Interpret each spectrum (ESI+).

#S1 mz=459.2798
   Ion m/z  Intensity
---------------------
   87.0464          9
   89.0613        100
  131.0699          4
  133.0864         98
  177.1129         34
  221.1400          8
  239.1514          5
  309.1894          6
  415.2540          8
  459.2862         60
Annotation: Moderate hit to decaethylene glycol, OCCOCCOCCOCCOCCOCCOCCOCCOCCOCCO; C20H42O11 as [M+H]+. The formula is firmer than the structure. Compound class: Organic oxygen compounds > Organooxygen compounds. Retention time: 2.3 min.
Assigned peaks: 459.2862 C20H43O11+ precursor | 415.2540 C18H39O10+ (C2H4O lost) | 309.1894 C14H29O7+ | 239.1514 C10H23O6+ | 221.1400 C10H21O5+ | 177.1129 C8H17O4+ | 133.0864 C6H13O3+ | 131.0699 C6H11O3+ | 89.0613 C4H9O2+

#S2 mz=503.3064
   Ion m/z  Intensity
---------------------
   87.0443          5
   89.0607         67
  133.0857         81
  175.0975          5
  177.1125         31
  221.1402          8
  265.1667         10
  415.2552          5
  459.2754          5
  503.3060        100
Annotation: Formula C22H46O12, ion [M+H]+. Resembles undecaethylene glycol (OCCOCCOCCOCCOCCOCCOCCOCCOCCOCCOCCO) but not peak for peak; possibly an isomer. Compound class: Organic oxygen compounds / Organooxygen compounds. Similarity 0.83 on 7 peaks. Retention time: 2.4 min.
Assigned peaks: 503.3060 C22H47O12+ precursor | 265.1667 C12H25O6+ | 221.1402 C10H21O5+ | 177.1125 C8H17O4+ | 175.0975 C8H15O4+ | 133.0857 C6H13O3+ | 89.0607 C4H9O2+ | 87.0443 C4H7O2+

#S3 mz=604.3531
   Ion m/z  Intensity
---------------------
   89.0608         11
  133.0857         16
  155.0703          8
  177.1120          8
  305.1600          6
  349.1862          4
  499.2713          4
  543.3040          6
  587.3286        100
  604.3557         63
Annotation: Likely formula C26H50O14 ([M+NH4]+, ion C26H54NO14+). (p = 0.94). Retention time: 2.4 min.
Assigned peaks: 604.3557 C26H54NO14+ precursor | 587.3286 C26H51O14+ (NH3 lost) | 543.3040 C24H47O13+ (C2H7NO lost) | 305.1600 C14H25O7+ | 177.1120 C8H17O4+ | 155.0703 C8H11O3+ | 133.0857 C6H13O3+ | 89.0608 C4H9O2+

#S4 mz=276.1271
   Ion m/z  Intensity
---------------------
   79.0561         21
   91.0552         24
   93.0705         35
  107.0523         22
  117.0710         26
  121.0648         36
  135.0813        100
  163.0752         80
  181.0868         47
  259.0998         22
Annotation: Likely formula C12H18O4S ([M+NH4]+, ion C12H22NO4S+). (p = 0.91). Retention time: 2.4 min.
Assigned peaks: 259.0998 C12H19O4S+ (NH3 lost) | 181.0868 C10H13O3+ (C2H9NOS lost) | 163.0752 C10H11O2+ | 135.0813 C9H11O+ | 121.0648 C8H9O+ | 117.0710 C9H9+ | 107.0523 C4H11OS+ | 93.0705 C7H9+ | 91.0552 C7H7+

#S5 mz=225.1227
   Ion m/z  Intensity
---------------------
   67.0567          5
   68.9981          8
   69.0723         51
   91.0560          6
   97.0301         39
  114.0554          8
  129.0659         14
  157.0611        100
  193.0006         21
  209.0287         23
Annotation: Likely formula C11H16N2O3 ([M+H]+, ion C11H17N2O3+). (p = 0.90). Retention time: 2.5 min.
Assigned peaks: 157.0611 C6H9N2O3+ (C5H8 lost) | 129.0659 C5H9N2O2+ (C6H8O lost) | 114.0554 C5H8NO2+ | 97.0301 C5H5O2+ | 91.0560 C7H7+ | 68.9981 C3HO2+

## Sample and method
Species: Homo sapiens
Acquired on: Q-Tof Premier
Study design: Serum metabolomics of human samples analysed by LC-MS on a Q-Tof Premier.
Method: Q-Tof Premier
Material: serum
Dataset: serum metabolomics
